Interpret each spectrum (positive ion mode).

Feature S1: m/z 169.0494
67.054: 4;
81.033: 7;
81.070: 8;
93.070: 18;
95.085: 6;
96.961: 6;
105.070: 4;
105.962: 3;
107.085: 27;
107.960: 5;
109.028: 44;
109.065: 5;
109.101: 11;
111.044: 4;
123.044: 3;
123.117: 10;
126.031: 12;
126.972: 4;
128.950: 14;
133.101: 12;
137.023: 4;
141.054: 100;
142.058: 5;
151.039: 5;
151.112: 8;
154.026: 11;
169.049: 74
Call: Likely formula C8H8O4 ([M+H]+, ion C8H9O4+). Estimated probability 0.99. Retention 263 s.
Ranked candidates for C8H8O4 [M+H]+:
  2,6-Dimethoxyquinone, COC1=CC(=O)C=C(OC)C1=O: 0.16
  2,5-Dimethoxy-1,4-benzoquinone, COC1=CC(=O)C(OC)=CC1=O: 0.10
  4,5-dimethoxycyclohexa-3,5-diene-1,2-dione, COC1=CC(=O)C(=O)C=C1OC: 0.04
  3,5-dimethoxycyclohexa-3,5-diene-1,2-dione, COC1=CC(=O)C(=O)C(OC)=C1: 0.04
  not listed: 0.66
Annotated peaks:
  169.049 C8H9O4+ precursor
  154.026 C7H6O4+•
  151.039 C8H7O3+ loss of H2O
  141.054 C7H9O3+ loss of CO
  137.023 C7H5O3+ loss of CH4O
  126.031 C6H6O3+•
  111.044 C6H7O2+ loss of C2H2O2
  109.028 C6H5O2+ loss of C2H4O2
  81.070 C6H9+ loss of C2O4
  81.033 C5H5O+ loss of C3H4O3

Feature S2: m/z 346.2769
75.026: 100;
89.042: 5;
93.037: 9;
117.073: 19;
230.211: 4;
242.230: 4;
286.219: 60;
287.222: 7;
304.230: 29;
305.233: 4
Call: Formula C19H39NO2S ([M+H]+), rings plus double bonds: 1. No structure assigned. Retention 263 s.
Annotated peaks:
  304.230 C16H34NO2S+ loss of C3H6
  286.219 C16H32NOS+ loss of C3H8O
  230.211 C13H28NO2+
  117.073 C6H13S+
  93.037 C3H9OS+
  89.042 C4H9S+
  75.026 C3H7S+

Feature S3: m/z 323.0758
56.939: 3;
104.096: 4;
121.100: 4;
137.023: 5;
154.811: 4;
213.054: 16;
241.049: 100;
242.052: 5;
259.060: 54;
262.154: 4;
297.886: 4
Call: Likely formula C15H14O8 ([M+H]+, ion C15H15O8+). Estimated probability 0.96. Retention 264 s.
Annotated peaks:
  259.060 C14H11O5+ loss of CH2O2 + H2O
  241.049 C14H9O4+ loss of CH6O4
  213.054 C13H9O3+
  137.023 C7H5O3+

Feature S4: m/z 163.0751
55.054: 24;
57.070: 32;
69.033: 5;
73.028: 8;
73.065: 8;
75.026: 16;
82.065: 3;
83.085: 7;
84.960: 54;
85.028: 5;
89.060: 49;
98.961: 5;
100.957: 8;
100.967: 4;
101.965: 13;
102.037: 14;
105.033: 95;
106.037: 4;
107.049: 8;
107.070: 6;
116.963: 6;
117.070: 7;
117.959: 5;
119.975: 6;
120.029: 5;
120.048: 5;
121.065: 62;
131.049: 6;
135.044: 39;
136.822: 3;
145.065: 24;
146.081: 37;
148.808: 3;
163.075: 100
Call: Ion formula C10H11O2+; adduct and structure open. May be an in-source fragment. Estimated probability 1.00. Retention 265 s.
Annotated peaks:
  163.075 C10H11O2+ precursor
  145.065 C10H9O+ loss of H2O
  135.044 C8H7O2+ loss of C2H4
  131.049 C9H7O+ loss of CH4O
  121.065 C8H9O+ loss of C2H2O
  117.070 C9H9+ loss of CH2O2
  107.049 C7H7O+ loss of C3H4O
  105.033 C7H5O+ loss of C3H6O
  85.028 C4H5O2+ loss of C6H6
  73.028 C3H5O2+ loss of C7H6
  69.033 C4H5O+ loss of C6H6O
  55.054 C4H7+

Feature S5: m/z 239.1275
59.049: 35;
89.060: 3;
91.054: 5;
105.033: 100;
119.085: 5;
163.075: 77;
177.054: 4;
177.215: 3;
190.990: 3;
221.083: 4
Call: Likely formula C13H18O4 ([M+H]+, ion C13H19O4+). Estimated probability 0.99. Retention 267 s.
Ranked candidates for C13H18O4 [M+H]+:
  2-[2-(2-methoxyethoxy)ethoxy]-1-phenylethanone, COCCOCCOCC(=O)c1ccccc1: 0.14
  1-(2-hydroxypropoxy)propan-2-yl benzoate, CC(O)COCC(C)OC(=O)c1ccccc1: 0.09
  not listed: 0.77
Annotated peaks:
  163.075 C10H11O2+ loss of C3H8O2
  119.085 C9H11+
  105.033 C7H5O+
  91.054 C7H7+
  59.049 C3H7O+

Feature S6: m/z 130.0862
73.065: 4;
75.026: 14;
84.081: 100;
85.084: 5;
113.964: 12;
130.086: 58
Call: Likely formula C6H11NO2 ([M+H]+, ion C6H12NO2+). Estimated probability 0.98. Retention 267 s.
Annotated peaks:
  130.086 C6H12NO2+ precursor
  84.081 C5H10N+ loss of CH2O2

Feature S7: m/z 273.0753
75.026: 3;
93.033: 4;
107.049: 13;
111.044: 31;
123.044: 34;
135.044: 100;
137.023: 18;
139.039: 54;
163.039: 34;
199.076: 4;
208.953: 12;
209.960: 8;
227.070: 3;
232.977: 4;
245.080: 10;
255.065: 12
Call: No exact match. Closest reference: Dihydrodaidzein, O=C1c2ccc(O)cc2OCC1c1ccc(O)cc1 ([M+H]+ 257.0808), shifted by +15.9949 (+O). Likely C15H12O5, observed as [M+H]+. Suggests an extra oxygen (hydroxylated or oxidized form). The link is tentative. Retention 270 s.
Annotated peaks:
  255.065 C15H11O4+ loss of H2O
  245.080 C14H13O4+ loss of CO
  227.070 C14H11O3+ loss of CH2O2
  199.076 C13H11O2+ loss of C2H2O3
  163.039 C9H7O3+
  139.039 C7H7O3+
  137.023 C7H5O3+
  135.044 C8H7O2+
  123.044 C7H7O2+
  111.044 C6H7O2+
  107.049 C7H7O+
  93.033 C6H5O+

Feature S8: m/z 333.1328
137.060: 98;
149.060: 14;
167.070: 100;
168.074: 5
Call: Ion formula C18H21O6+; adduct and structure open. Estimated probability 1.00. Retention 270 s.
Annotated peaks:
  167.070 C9H11O3+
  149.060 C9H9O2+
  137.060 C8H9O2+

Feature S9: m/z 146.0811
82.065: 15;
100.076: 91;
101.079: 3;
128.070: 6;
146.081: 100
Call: Ion formula C6H12NO3+; adduct and structure open. Class: Carboxylic acids and derivatives. Estimated probability 1.00. Retention 271 s.
Annotated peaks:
  146.081 C6H12NO3+ precursor
  128.070 C6H10NO2+ loss of H2O
  100.076 C5H10NO+ loss of CH2O2
  82.065 C5H8N+ loss of CH2O2 + H2O

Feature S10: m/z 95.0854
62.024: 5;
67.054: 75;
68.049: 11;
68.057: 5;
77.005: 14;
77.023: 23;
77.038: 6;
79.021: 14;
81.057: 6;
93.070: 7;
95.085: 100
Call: Ion formula C7H11+; adduct and structure open. May be an in-source fragment. Estimated probability 1.00. Retention 273 s.
Annotated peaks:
  95.085 C7H11+ precursor
  67.054 C5H7+ loss of C2H4

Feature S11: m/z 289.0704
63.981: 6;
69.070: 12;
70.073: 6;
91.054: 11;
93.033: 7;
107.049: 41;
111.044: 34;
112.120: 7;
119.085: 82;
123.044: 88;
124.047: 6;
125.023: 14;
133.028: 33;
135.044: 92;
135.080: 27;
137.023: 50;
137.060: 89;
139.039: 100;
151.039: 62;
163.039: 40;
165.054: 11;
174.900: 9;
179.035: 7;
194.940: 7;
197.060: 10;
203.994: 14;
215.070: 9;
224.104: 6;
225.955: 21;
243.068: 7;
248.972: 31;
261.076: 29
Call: Likely formula C15H12O6 ([M+H]+, ion C15H13O6+). Estimated probability 0.98. Retention 274 s.
Ranked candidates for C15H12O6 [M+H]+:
  O=C1c2cc(O)c(O)cc2OCC1c1ccc(O)c(O)c1 (in silico): 0.07
  O=C1c2cc(O)cc(O)c2OCC1c1ccc(O)c(O)c1: 0.06
  2-(3,4-dihydroxyphenyl)-2H-chromene-3,7,8-triol, OC1=Cc2ccc(O)c(O)c2OC1c1ccc(O)c(O)c1: 0.04
  O=C1c2ccc(O)cc2OCC1c1cc(O)c(O)c(O)c1: 0.04
  not listed: 0.79
Annotated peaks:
  261.076 C14H13O5+ loss of CO
  215.070 C13H11O3+ loss of C2H2O3
  197.060 C13H9O2+ loss of C2H4O4
  165.054 C9H9O3+
  163.039 C9H7O3+
  151.039 C8H7O3+
  139.039 C7H7O3+
  137.060 C8H9O2+
  137.023 C7H5O3+
  135.044 C8H7O2+
  133.028 C8H5O2+
  125.023 C6H5O3+
  123.044 C7H7O2+
  111.044 C6H7O2+
  107.049 C7H7O+
  93.033 C6H5O+
  91.054 C7H7+

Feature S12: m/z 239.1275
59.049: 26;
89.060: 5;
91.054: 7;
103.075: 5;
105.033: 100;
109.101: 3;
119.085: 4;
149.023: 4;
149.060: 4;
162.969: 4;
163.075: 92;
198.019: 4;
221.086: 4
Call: Likely formula C13H18O4 ([M+H]+, ion C13H19O4+). Estimated probability 0.99. Retention 277 s.
Ranked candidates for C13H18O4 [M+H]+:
  2-[2-(2-methoxyethoxy)ethoxy]-1-phenylethanone, COCCOCCOCC(=O)c1ccccc1: 0.14
  1-(2-hydroxypropoxy)propan-2-yl benzoate, CC(O)COCC(C)OC(=O)c1ccccc1: 0.09
  not listed: 0.77
Annotated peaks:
  163.075 C10H11O2+ loss of C3H8O2
  119.085 C9H11+
  105.033 C7H5O+
  103.075 C5H11O2+
  91.054 C7H7+
  89.060 C4H9O2+
  59.049 C3H7O+

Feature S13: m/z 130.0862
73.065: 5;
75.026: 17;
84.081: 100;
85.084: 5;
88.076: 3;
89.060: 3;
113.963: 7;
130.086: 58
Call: Likely formula C6H11NO2 ([M+H]+, ion C6H12NO2+). Estimated probability 0.98. Retention 278 s.
Annotated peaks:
  130.086 C6H12NO2+ precursor
  84.081 C5H10N+ loss of CH2O2
  73.065 C4H9O+ loss of C2H3NO

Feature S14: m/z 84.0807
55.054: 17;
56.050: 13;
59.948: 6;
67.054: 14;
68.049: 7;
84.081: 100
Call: Ion formula C5H10N+; adduct and structure open. Estimated probability 1.00. Retention 278 s.
Annotated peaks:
  84.081 C5H10N+ precursor
  68.049 C4H6N+ loss of CH4
  67.054 C5H7+ loss of NH3
  56.050 C3H6N+ loss of C2H4
  55.054 C4H7+ loss of CH3N

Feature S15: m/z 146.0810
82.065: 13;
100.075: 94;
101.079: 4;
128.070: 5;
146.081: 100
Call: Ion formula C6H12NO3+; adduct and structure open. Class: Carboxylic acids and derivatives. Estimated probability 1.00. Retention 281 s.
Annotated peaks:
  146.081 C6H12NO3+ precursor
  128.070 C6H10NO2+ loss of H2O
  100.075 C5H10NO+ loss of CH2O2
  82.065 C5H8N+ loss of CH2O2 + H2O

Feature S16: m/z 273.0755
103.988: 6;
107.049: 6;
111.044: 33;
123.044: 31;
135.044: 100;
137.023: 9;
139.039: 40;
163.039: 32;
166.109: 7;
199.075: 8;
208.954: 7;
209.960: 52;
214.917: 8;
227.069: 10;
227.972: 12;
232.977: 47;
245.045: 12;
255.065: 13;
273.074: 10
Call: Likely formula C15H12O5 ([M+H]+, ion C15H13O5+). Estimated probability 0.96. Retention 281 s.
Annotated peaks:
  273.074 C15H13O5+ precursor
  255.065 C15H11O4+ loss of H2O
  245.045 C13H9O5+ loss of C2H4
  227.069 C14H11O3+ loss of CH2O2
  199.075 C13H11O2+ loss of C2H2O3
  163.039 C9H7O3+
  139.039 C7H7O3+
  137.023 C7H5O3+
  135.044 C8H7O2+
  123.044 C7H7O2+
  111.044 C6H7O2+
  107.049 C7H7O+

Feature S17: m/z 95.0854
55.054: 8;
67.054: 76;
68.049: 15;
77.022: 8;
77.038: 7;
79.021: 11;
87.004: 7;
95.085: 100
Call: Ion formula C7H11+; adduct and structure open. Estimated probability 1.00. Retention 284 s.
Annotated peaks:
  95.085 C7H11+ precursor
  67.054 C5H7+ loss of C2H4
  55.054 C4H7+ loss of C3H4

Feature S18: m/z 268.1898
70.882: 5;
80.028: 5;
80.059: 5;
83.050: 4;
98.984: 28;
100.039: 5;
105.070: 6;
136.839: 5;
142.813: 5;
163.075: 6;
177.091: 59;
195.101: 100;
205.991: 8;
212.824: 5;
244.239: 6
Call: Ion formula C15H26NO3+; adduct and structure open. Estimated probability 0.99. Retention 284 s.
Annotated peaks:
  195.101 C11H15O3+ loss of C4H11N
  105.070 C8H9+

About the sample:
The study covers: Bacteria, Fungi
Acquired on: Q Exactive Plus
Study design: Thirty wood species were naturally inoculated, wetted and held at high humidity to study how wood extractive chemistry relates to microbial growth. Wood shavings and surface swab extracts were profiled by reverse phase LC-MS/MS.
Sample metadata: method: reverse phase LC-MS/MS, Q Exactive Plus; extract: 50% methanol soak; material: wood shavings extract
Data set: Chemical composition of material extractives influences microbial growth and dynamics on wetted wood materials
Keywords: metabolomics, built environment, wood
